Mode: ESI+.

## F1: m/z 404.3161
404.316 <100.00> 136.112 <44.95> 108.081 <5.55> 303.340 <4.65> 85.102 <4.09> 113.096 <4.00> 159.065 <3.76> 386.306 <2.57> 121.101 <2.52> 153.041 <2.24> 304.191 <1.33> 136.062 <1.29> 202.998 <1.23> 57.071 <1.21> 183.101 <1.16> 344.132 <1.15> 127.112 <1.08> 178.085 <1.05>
Composition C25H42NO3+; not identified further. Confidence 0.98. It comes off at 641 s.
Assigned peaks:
- 404.316 C25H42NO3+ precursor
- 386.306 C25H40NO2+ (H2O lost)
- 136.112 C9H14N+
- 121.101 C9H13+
- 113.096 C7H13O+
- 108.081 C7H10N+
- 85.102 C6H13+
Candidates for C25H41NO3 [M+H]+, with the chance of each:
- N-[2,6-di(propan-2-yl)phenyl]-13-hydroxy-3-oxotridecanamide, CC(C)c1cccc(C(C)C)c1NC(=O)CC(=O)CCCCCCCCCCO: 14%
- other: 86%

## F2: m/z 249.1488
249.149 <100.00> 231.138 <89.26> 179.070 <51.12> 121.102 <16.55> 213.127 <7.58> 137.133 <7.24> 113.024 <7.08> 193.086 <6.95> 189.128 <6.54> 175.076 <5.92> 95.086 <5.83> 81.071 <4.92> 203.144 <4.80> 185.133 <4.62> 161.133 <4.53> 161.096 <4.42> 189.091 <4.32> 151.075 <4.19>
Likely formula C15H20O3 ([M+H]+, ion C15H21O3+). Confidence 0.76. It comes off at 676 s.
Assigned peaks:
- 249.149 C15H21O3+ precursor
- 231.138 C15H19O2+ (H2O lost)
- 213.127 C15H17O+ (2 H2O lost)
- 203.144 C14H19O+ (CH2O2 lost)
- 193.086 C11H13O3+ (C4H8 lost)
- 189.128 C13H17O+ (C2H4O2 lost)
- 189.091 C12H13O2+ (C3H8O lost)
- 185.133 C14H17+ (CH2O2 + H2O lost)
- 179.070 C10H11O3+ (C5H10 lost)
- 175.076 C11H11O2+ (C4H10O lost)
- 161.133 C12H17+ (C3H4O3 lost)
- 161.096 C11H13O+ (C4H8O2 lost)
- 151.075 C9H11O2+ (C6H10O lost)
- 137.133 C10H17+ (C5H4O3 lost)
- 121.102 C9H13+ (C6H8O3 lost)
- 113.024 C5H5O3+ (C10H16 lost)
- 95.086 C7H11+ (C8H10O3 lost)
- 81.071 C6H9+ (C9H12O3 lost)

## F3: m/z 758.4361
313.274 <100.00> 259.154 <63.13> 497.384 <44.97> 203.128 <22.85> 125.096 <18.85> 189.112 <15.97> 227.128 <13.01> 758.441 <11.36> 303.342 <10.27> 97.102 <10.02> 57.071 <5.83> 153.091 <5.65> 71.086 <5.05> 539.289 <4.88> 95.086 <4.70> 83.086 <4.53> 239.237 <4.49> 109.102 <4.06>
Likely formula C35H64O14S ([M+NH4]+, ion C35H68NO14S+). Confidence 0.91. It comes off at 673 s.
Assigned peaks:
- 758.441 C35H68NO14S+ precursor
- 539.289 C25H47O10S+
- 313.274 C19H37O3+
- 259.154 C13H23O5+
- 227.128 C12H19O4+
- 203.128 C10H19O4+
- 189.112 C9H17O4+
- 153.091 C9H13O2+
- 125.096 C8H13O+
- 109.102 C8H13+
- 97.102 C7H13+
- 95.086 C7H11+
- 83.086 C6H11+
- 71.086 C5H11+
- 57.071 C4H9+

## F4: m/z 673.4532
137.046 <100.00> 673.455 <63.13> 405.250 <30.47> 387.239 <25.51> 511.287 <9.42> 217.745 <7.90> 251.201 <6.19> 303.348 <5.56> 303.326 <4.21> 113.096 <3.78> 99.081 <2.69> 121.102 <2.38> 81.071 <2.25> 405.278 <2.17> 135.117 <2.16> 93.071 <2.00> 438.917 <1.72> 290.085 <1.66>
Not annotated. It comes off at 662 s.

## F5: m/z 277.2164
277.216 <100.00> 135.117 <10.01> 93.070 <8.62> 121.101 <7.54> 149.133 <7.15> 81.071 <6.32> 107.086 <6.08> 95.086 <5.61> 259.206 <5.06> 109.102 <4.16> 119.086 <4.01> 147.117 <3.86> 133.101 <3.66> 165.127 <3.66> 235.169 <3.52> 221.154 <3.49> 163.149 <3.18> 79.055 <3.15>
Composition C18H29O2+; not identified further. Confidence 1.00. It comes off at 678 s.
Assigned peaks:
- 277.216 C18H29O2+ precursor
- 259.206 C18H27O+ (H2O lost)
- 235.169 C15H23O2+ (C3H6 lost)
- 221.154 C14H21O2+ (C4H8 lost)
- 165.127 C11H17O+ (C7H12O lost)
- 163.149 C12H19+ (C6H10O2 lost)
- 149.133 C11H17+ (C7H12O2 lost)
- 147.117 C11H15+ (C7H14O2 lost)
- 135.117 C10H15+ (C8H14O2 lost)
- 133.101 C10H13+ (C8H16O2 lost)
- 121.101 C9H13+ (C9H16O2 lost)
- 119.086 C9H11+ (C9H18O2 lost)
- 109.102 C8H13+ (C10H16O2 lost)
- 107.086 C8H11+ (C10H18O2 lost)
- 95.086 C7H11+ (C11H18O2 lost)
- 93.070 C7H9+ (C11H20O2 lost)
- 81.071 C6H9+ (C12H20O2 lost)
- 79.055 C6H7+ (C12H22O2 lost)

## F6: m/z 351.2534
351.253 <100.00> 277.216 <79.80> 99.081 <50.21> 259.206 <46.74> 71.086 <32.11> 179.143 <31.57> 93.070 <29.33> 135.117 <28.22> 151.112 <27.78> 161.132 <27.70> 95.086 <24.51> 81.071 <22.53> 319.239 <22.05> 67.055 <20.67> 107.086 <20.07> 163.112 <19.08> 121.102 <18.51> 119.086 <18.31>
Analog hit: FA 18:3;O | [M+H]+ | delta +56.0262 | +C3H4O. Ion C21H35O4+, neutral C21H34O4. Treat the relationship as a lead only. It comes off at 644 s.
Assigned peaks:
- 351.253 C21H35O4+ precursor
- 277.216 C18H29O2+ (C3H6O2 lost)
- 179.143 C12H19O+ (C9H16O3 lost)
- 163.112 C11H15O+ (C10H20O3 lost)
- 161.132 C12H17+ (C9H18O4 lost)
- 151.112 C10H15O+
- 135.117 C10H15+
- 121.102 C9H13+
- 119.086 C9H11+
- 107.086 C8H11+
- 99.081 C6H11O+
- 95.086 C7H11+
- 93.070 C7H9+
- 81.071 C6H9+
- 71.086 C5H11+
- 67.055 C5H7+

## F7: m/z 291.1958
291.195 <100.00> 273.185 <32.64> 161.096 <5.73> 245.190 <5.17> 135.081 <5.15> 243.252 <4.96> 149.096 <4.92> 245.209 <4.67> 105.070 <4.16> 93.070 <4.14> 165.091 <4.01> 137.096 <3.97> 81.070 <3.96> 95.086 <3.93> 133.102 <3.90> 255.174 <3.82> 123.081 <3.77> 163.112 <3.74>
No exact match. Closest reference: Isopetasol, CC(C)=C1CC2(C)C(=CC1=O)CCC(O)C2C ([M+H]+ 235.1693), shifted by +56.0262 (+C3H4O). Formula C18H26O3, [M+H]+. The scaffold is a hypothesis. It comes off at 648 s.
Assigned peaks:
- 291.195 C18H27O3+ precursor
- 273.185 C18H25O2+ (H2O lost)
- 245.190 C17H25O+ (CH2O2 lost)
- 165.091 C10H13O2+ (C8H14O lost)
- 163.112 C11H15O+ (C7H12O2 lost)
- 161.096 C11H13O+ (C7H14O2 lost)
- 149.096 C10H13O+ (C8H14O2 lost)
- 137.096 C9H13O+ (C9H14O2 lost)
- 135.081 C9H11O+ (C9H16O2 lost)
- 133.102 C10H13+ (C8H14O3 lost)
- 123.081 C8H11O+ (C10H16O2 lost)
- 105.070 C8H9+ (C10H18O3 lost)
- 95.086 C7H11+ (C11H16O3 lost)
- 93.070 C7H9+ (C11H18O3 lost)
- 81.070 C6H9+

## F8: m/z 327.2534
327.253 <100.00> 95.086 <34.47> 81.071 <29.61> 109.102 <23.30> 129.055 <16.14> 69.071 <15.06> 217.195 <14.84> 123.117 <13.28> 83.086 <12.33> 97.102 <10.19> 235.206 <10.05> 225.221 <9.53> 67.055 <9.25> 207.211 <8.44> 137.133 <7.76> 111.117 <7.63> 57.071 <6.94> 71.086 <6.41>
Composition C19H35O4+; not identified further. Confidence 1.00. It comes off at 653 s.
Assigned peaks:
- 327.253 C19H35O4+ precursor
- 235.206 C16H27O+ (C3H8O3 lost)
- 225.221 C15H29O+ (C4H6O3 lost)
- 217.195 C16H25+ (C3H10O4 lost)
- 207.211 C15H27+ (C4H8O4 lost)
- 137.133 C10H17+ (C9H18O4 lost)
- 129.055 C6H9O3+ (C13H26O lost)
- 123.117 C9H15+
- 111.117 C8H15+
- 109.102 C8H13+
- 97.102 C7H13+
- 95.086 C7H11+
- 83.086 C6H11+
- 81.071 C6H9+
- 71.086 C5H11+
- 69.071 C5H9+
- 67.055 C5H7+
- 57.071 C4H9+

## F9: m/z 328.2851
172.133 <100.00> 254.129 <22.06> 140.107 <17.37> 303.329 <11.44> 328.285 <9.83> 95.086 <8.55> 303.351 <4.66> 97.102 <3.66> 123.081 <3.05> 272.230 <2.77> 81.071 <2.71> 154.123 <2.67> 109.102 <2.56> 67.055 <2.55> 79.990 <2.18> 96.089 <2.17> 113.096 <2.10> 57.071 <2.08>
Composition C19H38NO3+; not identified further. Confidence 1.00. It comes off at 637 s.
Assigned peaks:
- 328.285 C19H38NO3+ precursor
- 172.133 C9H18NO2+ (C10H20O lost)
- 140.107 C8H14NO+ (C11H24O2 lost)
- 95.086 C7H11+

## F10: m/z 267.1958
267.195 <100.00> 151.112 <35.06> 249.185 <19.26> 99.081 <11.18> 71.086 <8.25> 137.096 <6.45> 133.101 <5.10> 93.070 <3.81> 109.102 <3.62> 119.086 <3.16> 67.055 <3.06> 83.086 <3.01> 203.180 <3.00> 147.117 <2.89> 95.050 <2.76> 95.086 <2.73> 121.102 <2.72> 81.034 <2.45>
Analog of FA 18:3;O; mass difference -28.0313, -C2H4. That gives C16H26O3 ([M+H]+). The scaffold is a hypothesis. It comes off at 651 s.
Assigned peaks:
- 267.195 C16H27O3+ precursor
- 249.185 C16H25O2+ (H2O lost)
- 151.112 C10H15O+ (C6H12O2 lost)
- 147.117 C11H15+ (C5H12O3 lost)
- 137.096 C9H13O+ (C7H14O2 lost)
- 133.101 C10H13+ (C6H14O3 lost)
- 121.102 C9H13+ (C7H14O3 lost)
- 119.086 C9H11+ (C7H16O3 lost)
- 109.102 C8H13+ (C8H14O3 lost)
- 99.081 C6H11O+ (C10H16O2 lost)
- 95.086 C7H11+ (C9H16O3 lost)
- 95.050 C6H7O+ (C10H20O2 lost)
- 93.070 C7H9+ (C9H18O3 lost)
- 83.086 C6H11+ (C10H16O3 lost)
- 81.034 C5H5O+ (C11H22O2 lost)
- 71.086 C5H11+ (C11H16O3 lost)
- 67.055 C5H7+

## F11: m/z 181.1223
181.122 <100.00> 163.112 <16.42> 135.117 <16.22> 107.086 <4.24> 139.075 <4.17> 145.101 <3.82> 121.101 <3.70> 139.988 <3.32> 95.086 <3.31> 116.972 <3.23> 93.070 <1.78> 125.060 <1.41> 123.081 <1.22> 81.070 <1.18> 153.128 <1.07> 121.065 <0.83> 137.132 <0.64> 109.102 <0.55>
Dihydroactinidiolide, C11H16O2, [M+H]+, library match (level 2). SMILES CC1(C)CCCC2(C)OC(=O)C=C12. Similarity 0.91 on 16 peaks. It comes off at 627 s.
Assigned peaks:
- 181.122 C11H17O2+ precursor
- 163.112 C11H15O+ (H2O lost)
- 153.128 C10H17O+ (CO lost)
- 145.101 C11H13+ (2 H2O lost)
- 139.075 C8H11O2+ (C3H6 lost)
- 137.132 C10H17+ (CO2 lost)
- 135.117 C10H15+ (CH2O2 lost)
- 125.060 C7H9O2+ (C4H8 lost)
- 123.081 C8H11O+ (C3H6O lost)
- 121.101 C9H13+ (C2H4O2 lost)
- 109.102 C8H13+ (C3H4O2 lost)
- 107.086 C8H11+ (C3H6O2 lost)
- 95.086 C7H11+ (C4H6O2 lost)
- 93.070 C7H9+ (C4H8O2 lost)
- 81.070 C6H9+ (C5H8O2 lost)

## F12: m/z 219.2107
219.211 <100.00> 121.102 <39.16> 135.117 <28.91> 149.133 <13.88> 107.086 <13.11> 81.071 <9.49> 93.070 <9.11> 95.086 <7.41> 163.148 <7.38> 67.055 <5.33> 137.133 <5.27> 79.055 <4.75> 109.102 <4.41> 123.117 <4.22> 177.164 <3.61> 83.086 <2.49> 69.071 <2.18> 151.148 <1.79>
Composition C16H27+; not identified further. Possibly formed in the source. Confidence 1.00. It comes off at 666 s.
Assigned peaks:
- 219.211 C16H27+ precursor
- 177.164 C13H21+ (C3H6 lost)
- 163.148 C12H19+ (C4H8 lost)
- 151.148 C11H19+ (C5H8 lost)
- 149.133 C11H17+ (C5H10 lost)
- 137.133 C10H17+ (C6H10 lost)
- 135.117 C10H15+ (C6H12 lost)
- 123.117 C9H15+ (C7H12 lost)
- 121.102 C9H13+ (C7H14 lost)
- 109.102 C8H13+ (C8H14 lost)
- 107.086 C8H11+ (C8H16 lost)
- 95.086 C7H11+ (C9H16 lost)
- 93.070 C7H9+ (C9H18 lost)
- 83.086 C6H11+ (C10H16 lost)
- 81.071 C6H9+ (C10H18 lost)
- 79.055 C6H7+ (C10H20 lost)
- 69.071 C5H9+ (C11H18 lost)
- 67.055 C5H7+ (C11H20 lost)

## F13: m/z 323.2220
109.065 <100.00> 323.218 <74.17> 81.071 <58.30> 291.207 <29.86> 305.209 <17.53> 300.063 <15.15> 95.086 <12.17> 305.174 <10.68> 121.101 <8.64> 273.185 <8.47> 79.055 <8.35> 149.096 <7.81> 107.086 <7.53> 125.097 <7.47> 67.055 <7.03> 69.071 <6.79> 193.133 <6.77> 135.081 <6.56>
No confident match or formula. It comes off at 628 s.

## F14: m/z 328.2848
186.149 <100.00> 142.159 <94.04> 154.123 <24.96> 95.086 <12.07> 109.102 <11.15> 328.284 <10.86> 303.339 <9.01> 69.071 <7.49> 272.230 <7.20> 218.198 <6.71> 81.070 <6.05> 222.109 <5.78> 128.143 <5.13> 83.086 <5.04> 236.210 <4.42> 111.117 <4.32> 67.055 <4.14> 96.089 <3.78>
Best ion formula, uncertain: C19H38NO3+. Confidence 0.88. It comes off at 628 s.
Assigned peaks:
- 328.284 C19H38NO3+ precursor
- 186.149 C10H20NO2+ (C9H18O lost)
- 154.123 C9H16NO+ (C10H22O2 lost)
- 142.159 C9H20N+ (C10H18O3 lost)
- 128.143 C8H18N+
- 111.117 C8H15+
- 109.102 C8H13+
- 95.086 C7H11+
- 83.086 C6H11+
- 81.070 C6H9+
- 69.071 C5H9+
- 67.055 C5H7+

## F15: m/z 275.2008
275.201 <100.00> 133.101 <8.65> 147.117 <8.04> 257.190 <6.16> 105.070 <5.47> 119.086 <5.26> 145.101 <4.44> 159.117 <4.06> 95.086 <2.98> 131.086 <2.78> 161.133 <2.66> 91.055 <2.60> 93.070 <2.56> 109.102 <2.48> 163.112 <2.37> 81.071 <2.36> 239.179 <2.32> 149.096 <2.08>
Composition C18H27O2+; not identified further. Confidence 1.00. It comes off at 655 s.
Assigned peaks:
- 275.201 C18H27O2+ precursor
- 257.190 C18H25O+ (H2O lost)
- 239.179 C18H23+ (2 H2O lost)
- 163.112 C11H15O+ (C7H12O lost)
- 161.133 C12H17+ (C6H10O2 lost)
- 159.117 C12H15+ (C6H12O2 lost)
- 149.096 C10H13O+ (C8H14O lost)
- 147.117 C11H15+ (C7H12O2 lost)
- 145.101 C11H13+ (C7H14O2 lost)
- 133.101 C10H13+ (C8H14O2 lost)
- 131.086 C10H11+ (C8H16O2 lost)
- 119.086 C9H11+ (C9H16O2 lost)
- 109.102 C8H13+ (C10H14O2 lost)
- 105.070 C8H9+ (C10H18O2 lost)
- 95.086 C7H11+ (C11H16O2 lost)
- 93.070 C7H9+ (C11H18O2 lost)
- 91.055 C7H7+ (C11H20O2 lost)
- 81.071 C6H9+ (C12H18O2 lost)

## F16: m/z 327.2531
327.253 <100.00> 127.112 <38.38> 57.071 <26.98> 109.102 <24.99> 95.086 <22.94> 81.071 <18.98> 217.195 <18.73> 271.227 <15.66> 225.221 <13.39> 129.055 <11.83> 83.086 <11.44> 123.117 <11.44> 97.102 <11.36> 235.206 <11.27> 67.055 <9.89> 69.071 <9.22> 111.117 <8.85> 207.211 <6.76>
Level 3: related to MG 18:1, with -C2H6 (-30.0470 Da). Formula C19H34O4, [M+H]+. The formula is firmer than the structure. It comes off at 639 s.
Assigned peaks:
- 327.253 C19H35O4+ precursor
- 235.206 C16H27O+ (C3H8O3 lost)
- 217.195 C16H25+ (C3H10O4 lost)
- 129.055 C6H9O3+ (C13H26O lost)
- 123.117 C9H15+
- 111.117 C8H15+
- 109.102 C8H13+
- 97.102 C7H13+
- 95.086 C7H11+
- 83.086 C6H11+
- 81.071 C6H9+
- 69.071 C5H9+
- 67.055 C5H7+
- 57.071 C4H9+

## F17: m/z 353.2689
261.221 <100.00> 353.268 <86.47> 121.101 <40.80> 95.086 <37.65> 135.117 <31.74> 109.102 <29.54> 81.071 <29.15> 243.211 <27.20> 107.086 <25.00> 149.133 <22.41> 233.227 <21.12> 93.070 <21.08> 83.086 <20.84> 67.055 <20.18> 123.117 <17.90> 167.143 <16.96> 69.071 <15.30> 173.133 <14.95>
Composition C21H37O4+; not identified further. Confidence 1.00. It comes off at 674 s.
Assigned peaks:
- 353.268 C21H37O4+ precursor
- 261.221 C18H29O+ (C3H8O3 lost)
- 243.211 C18H27+ (C3H10O4 lost)
- 233.227 C17H29+ (C4H8O4 lost)
- 173.133 C13H17+ (C8H20O4 lost)
- 167.143 C11H19O+ (C10H18O3 lost)
- 149.133 C11H17+
- 135.117 C10H15+
- 123.117 C9H15+
- 121.101 C9H13+
- 109.102 C8H13+
- 107.086 C8H11+
- 95.086 C7H11+
- 93.070 C7H9+
- 83.086 C6H11+
- 81.071 C6H9+
- 69.071 C5H9+
- 67.055 C5H7+

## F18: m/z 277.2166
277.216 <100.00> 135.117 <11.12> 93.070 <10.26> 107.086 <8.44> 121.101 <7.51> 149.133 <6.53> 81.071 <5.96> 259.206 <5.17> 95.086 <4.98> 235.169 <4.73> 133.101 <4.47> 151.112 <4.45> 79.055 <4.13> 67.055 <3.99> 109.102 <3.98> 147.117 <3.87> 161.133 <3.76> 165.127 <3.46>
Composition C18H29O2+; not identified further. Confidence 1.00. It comes off at 648 s.
Assigned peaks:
- 277.216 C18H29O2+ precursor
- 259.206 C18H27O+ (H2O lost)
- 235.169 C15H23O2+ (C3H6 lost)
- 165.127 C11H17O+ (C7H12O lost)
- 161.133 C12H17+ (C6H12O2 lost)
- 151.112 C10H15O+ (C8H14O lost)
- 149.133 C11H17+ (C7H12O2 lost)
- 147.117 C11H15+ (C7H14O2 lost)
- 135.117 C10H15+ (C8H14O2 lost)
- 133.101 C10H13+ (C8H16O2 lost)
- 121.101 C9H13+ (C9H16O2 lost)
- 109.102 C8H13+ (C10H16O2 lost)
- 107.086 C8H11+ (C10H18O2 lost)
- 95.086 C7H11+ (C11H18O2 lost)
- 93.070 C7H9+ (C11H20O2 lost)
- 81.071 C6H9+ (C12H20O2 lost)
- 79.055 C6H7+ (C12H22O2 lost)
- 67.055 C5H7+

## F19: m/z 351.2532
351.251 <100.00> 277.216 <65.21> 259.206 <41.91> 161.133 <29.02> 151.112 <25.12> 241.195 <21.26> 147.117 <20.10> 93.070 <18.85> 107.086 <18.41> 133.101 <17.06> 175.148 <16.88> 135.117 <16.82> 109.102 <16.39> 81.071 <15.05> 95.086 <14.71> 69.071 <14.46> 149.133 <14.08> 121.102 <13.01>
No annotation. It comes off at 656 s.

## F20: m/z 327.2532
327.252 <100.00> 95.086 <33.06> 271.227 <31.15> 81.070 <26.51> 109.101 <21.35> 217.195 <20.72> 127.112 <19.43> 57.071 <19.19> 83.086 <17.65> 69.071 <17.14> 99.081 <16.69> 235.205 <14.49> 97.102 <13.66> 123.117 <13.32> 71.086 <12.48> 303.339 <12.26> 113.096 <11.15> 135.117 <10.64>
Composition C19H35O4+; not identified further. Confidence 1.00. It comes off at 633 s.
Assigned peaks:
- 327.252 C19H35O4+ precursor
- 217.195 C16H25+ (C3H10O4 lost)
- 135.117 C10H15+ (C9H20O4 lost)
- 127.112 C8H15O+
- 123.117 C9H15+
- 113.096 C7H13O+
- 109.101 C8H13+
- 99.081 C6H11O+
- 97.102 C7H13+
- 95.086 C7H11+
- 83.086 C6H11+
- 81.070 C6H9+
- 71.086 C5H11+
- 69.071 C5H9+
- 57.071 C4H9+

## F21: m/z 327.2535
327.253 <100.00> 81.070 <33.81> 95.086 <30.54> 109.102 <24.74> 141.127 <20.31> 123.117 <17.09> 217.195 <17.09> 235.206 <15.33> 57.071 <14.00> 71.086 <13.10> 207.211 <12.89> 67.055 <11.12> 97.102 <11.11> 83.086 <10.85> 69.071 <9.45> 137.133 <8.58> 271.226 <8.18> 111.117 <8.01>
Composition C19H35O4+; not identified further. Confidence 1.00. It comes off at 647 s.
Assigned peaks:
- 327.253 C19H35O4+ precursor
- 235.206 C16H27O+ (C3H8O3 lost)
- 217.195 C16H25+ (C3H10O4 lost)
- 207.211 C15H27+ (C4H8O4 lost)
- 141.127 C9H17O+ (C10H18O3 lost)
- 137.133 C10H17+ (C9H18O4 lost)
- 123.117 C9H15+
- 111.117 C8H15+
- 109.102 C8H13+
- 97.102 C7H13+
- 95.086 C7H11+
- 83.086 C6H11+
- 81.070 C6H9+
- 71.086 C5H11+
- 69.071 C5H9+
- 67.055 C5H7+
- 57.071 C4H9+

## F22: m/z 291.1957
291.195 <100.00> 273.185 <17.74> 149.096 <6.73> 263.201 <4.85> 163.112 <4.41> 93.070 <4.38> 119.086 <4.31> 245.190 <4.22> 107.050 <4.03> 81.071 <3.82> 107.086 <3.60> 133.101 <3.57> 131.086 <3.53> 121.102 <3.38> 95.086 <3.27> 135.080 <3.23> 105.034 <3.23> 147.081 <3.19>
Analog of Isopetasol (CC(C)=C1CC2(C)C(=CC1=O)CCC(O)C2C); mass difference +56.0262, +C3H4O. So [M+H]+ of C18H26O3. The scaffold is a hypothesis. It comes off at 673 s.
Assigned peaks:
- 291.195 C18H27O3+ precursor
- 273.185 C18H25O2+ (H2O lost)
- 245.190 C17H25O+ (CH2O2 lost)
- 163.112 C11H15O+ (C7H12O2 lost)
- 149.096 C10H13O+ (C8H14O2 lost)
- 147.081 C10H11O+ (C8H16O2 lost)
- 135.080 C9H11O+ (C9H16O2 lost)
- 133.101 C10H13+ (C8H14O3 lost)
- 131.086 C10H11+ (C8H16O3 lost)
- 121.102 C9H13+ (C9H14O3 lost)
- 119.086 C9H11+ (C9H16O3 lost)
- 107.086 C8H11+ (C10H16O3 lost)
- 95.086 C7H11+ (C11H16O3 lost)
- 93.070 C7H9+ (C11H18O3 lost)
- 81.071 C6H9+

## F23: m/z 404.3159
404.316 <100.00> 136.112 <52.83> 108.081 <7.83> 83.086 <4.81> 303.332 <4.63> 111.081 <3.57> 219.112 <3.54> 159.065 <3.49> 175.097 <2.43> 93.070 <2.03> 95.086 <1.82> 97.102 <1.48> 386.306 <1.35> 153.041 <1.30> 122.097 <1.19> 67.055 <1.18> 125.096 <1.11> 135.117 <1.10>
Likely formula C25H41NO3 ([M+H]+, ion C25H42NO3+). Confidence 0.72. It comes off at 634 s.
Assigned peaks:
- 404.316 C25H42NO3+ precursor
- 136.112 C9H14N+
- 111.081 C7H11O+
- 108.081 C7H10N+
- 83.086 C6H11+

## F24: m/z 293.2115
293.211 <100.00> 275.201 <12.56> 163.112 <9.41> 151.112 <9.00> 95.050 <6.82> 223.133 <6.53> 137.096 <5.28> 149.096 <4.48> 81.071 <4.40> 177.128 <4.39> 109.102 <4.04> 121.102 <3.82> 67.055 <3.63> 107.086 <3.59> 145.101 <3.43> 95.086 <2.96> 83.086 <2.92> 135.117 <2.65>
Composition C18H29O3+; not identified further. Confidence 1.00. It comes off at 636 s.
Assigned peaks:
- 293.211 C18H29O3+ precursor
- 275.201 C18H27O2+ (H2O lost)
- 223.133 C13H19O3+ (C5H10 lost)
- 177.128 C12H17O+ (C6H12O2 lost)
- 163.112 C11H15O+ (C7H14O2 lost)
- 151.112 C10H15O+ (C8H14O2 lost)
- 149.096 C10H13O+ (C8H16O2 lost)
- 145.101 C11H13+ (C7H16O3 lost)
- 137.096 C9H13O+ (C9H16O2 lost)
- 135.117 C10H15+ (C8H14O3 lost)
- 121.102 C9H13+ (C9H16O3 lost)
- 109.102 C8H13+ (C10H16O3 lost)
- 107.086 C8H11+ (C10H18O3 lost)
- 95.086 C7H11+ (C11H18O3 lost)
- 95.050 C6H7O+ (C12H22O2 lost)
- 83.086 C6H11+
- 81.071 C6H9+
- 67.055 C5H7+

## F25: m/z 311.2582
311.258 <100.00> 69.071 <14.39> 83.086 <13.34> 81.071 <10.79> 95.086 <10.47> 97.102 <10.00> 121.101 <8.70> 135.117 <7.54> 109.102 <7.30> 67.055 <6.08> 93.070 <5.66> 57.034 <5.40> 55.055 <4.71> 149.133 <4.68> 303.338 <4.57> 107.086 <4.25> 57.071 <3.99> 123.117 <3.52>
Composition C19H35O3+; not identified further. Confidence 1.00. It comes off at 669 s.
Assigned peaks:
- 311.258 C19H35O3+ precursor
- 149.133 C11H17+ (C8H18O3 lost)
- 135.117 C10H15+ (C9H20O3 lost)
- 123.117 C9H15+ (C10H20O3 lost)
- 121.101 C9H13+ (C10H22O3 lost)
- 109.102 C8H13+
- 107.086 C8H11+
- 97.102 C7H13+
- 95.086 C7H11+
- 93.070 C7H9+
- 83.086 C6H11+
- 81.071 C6H9+
- 69.071 C5H9+
- 67.055 C5H7+
- 57.071 C4H9+
- 57.034 C3H5O+
- 55.055 C4H7+

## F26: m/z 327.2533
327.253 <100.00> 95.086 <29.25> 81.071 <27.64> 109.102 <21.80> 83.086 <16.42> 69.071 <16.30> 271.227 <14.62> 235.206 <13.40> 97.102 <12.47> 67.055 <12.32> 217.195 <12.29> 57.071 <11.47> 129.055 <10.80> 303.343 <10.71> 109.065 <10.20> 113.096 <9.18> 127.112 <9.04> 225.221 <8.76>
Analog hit: MG 18:1 | [M+H]+ | delta -30.0470 | -C2H6. Likely C19H34O4, observed as [M+H]+. The formula is firmer than the structure. It comes off at 659 s.
Assigned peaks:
- 327.253 C19H35O4+ precursor
- 235.206 C16H27O+ (C3H8O3 lost)
- 217.195 C16H25+ (C3H10O4 lost)
- 129.055 C6H9O3+ (C13H26O lost)
- 109.102 C8H13+
- 109.065 C7H9O+
- 97.102 C7H13+
- 95.086 C7H11+
- 83.086 C6H11+
- 81.071 C6H9+
- 69.071 C5H9+
- 67.055 C5H7+
- 57.071 C4H9+

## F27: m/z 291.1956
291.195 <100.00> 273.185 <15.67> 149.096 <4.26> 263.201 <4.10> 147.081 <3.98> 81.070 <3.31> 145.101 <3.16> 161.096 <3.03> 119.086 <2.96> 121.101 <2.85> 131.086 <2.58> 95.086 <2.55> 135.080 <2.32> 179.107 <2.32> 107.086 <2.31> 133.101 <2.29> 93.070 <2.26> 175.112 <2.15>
Composition C18H27O3+; not identified further. Confidence 1.00. It comes off at 660 s.
Assigned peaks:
- 291.195 C18H27O3+ precursor
- 273.185 C18H25O2+ (H2O lost)
- 263.201 C17H27O2+ (CO lost)
- 179.107 C11H15O2+ (C7H12O lost)
- 175.112 C12H15O+ (C6H12O2 lost)
- 161.096 C11H13O+ (C7H14O2 lost)
- 149.096 C10H13O+ (C8H14O2 lost)
- 147.081 C10H11O+ (C8H16O2 lost)
- 145.101 C11H13+ (C7H14O3 lost)
- 135.080 C9H11O+ (C9H16O2 lost)
- 133.101 C10H13+ (C8H14O3 lost)
- 131.086 C10H11+ (C8H16O3 lost)
- 121.101 C9H13+ (C9H14O3 lost)
- 119.086 C9H11+ (C9H16O3 lost)
- 107.086 C8H11+ (C10H16O3 lost)
- 95.086 C7H11+ (C11H16O3 lost)
- 93.070 C7H9+ (C11H18O3 lost)
- 81.070 C6H9+

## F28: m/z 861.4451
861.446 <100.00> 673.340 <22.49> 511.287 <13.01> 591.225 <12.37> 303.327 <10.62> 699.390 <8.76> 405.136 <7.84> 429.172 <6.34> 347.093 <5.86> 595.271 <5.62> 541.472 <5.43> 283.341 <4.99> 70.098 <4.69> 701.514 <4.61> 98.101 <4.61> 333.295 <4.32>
Unassigned. It comes off at 623 s.

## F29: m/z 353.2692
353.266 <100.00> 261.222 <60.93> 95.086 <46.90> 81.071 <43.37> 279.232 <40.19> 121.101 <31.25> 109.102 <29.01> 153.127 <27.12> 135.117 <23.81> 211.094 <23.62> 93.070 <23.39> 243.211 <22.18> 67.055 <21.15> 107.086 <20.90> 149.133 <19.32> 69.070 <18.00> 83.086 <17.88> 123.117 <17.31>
Composition C21H37O4+; not identified further. Confidence 1.00. It comes off at 650 s.
Assigned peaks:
- 353.266 C21H37O4+ precursor
- 279.232 C18H31O2+ (C3H6O2 lost)
- 261.222 C18H29O+ (C3H8O3 lost)
- 243.211 C18H27+ (C3H10O4 lost)
- 153.127 C10H17O+
- 149.133 C11H17+
- 135.117 C10H15+
- 123.117 C9H15+
- 121.101 C9H13+
- 109.102 C8H13+
- 107.086 C8H11+
- 95.086 C7H11+
- 93.070 C7H9+
- 83.086 C6H11+
- 81.071 C6H9+
- 69.070 C5H9+
- 67.055 C5H7+

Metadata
Listed for the study as a whole: Synechococcus, environmental samples
Acquired on: Orbitrap QExactive HF
Study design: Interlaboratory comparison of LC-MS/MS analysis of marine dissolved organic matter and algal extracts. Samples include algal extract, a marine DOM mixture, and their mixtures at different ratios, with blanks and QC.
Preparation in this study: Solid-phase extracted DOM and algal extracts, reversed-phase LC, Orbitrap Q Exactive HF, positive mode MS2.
Material: algal extract
Project: DOM Interlab-LCMS 2021 - lab15
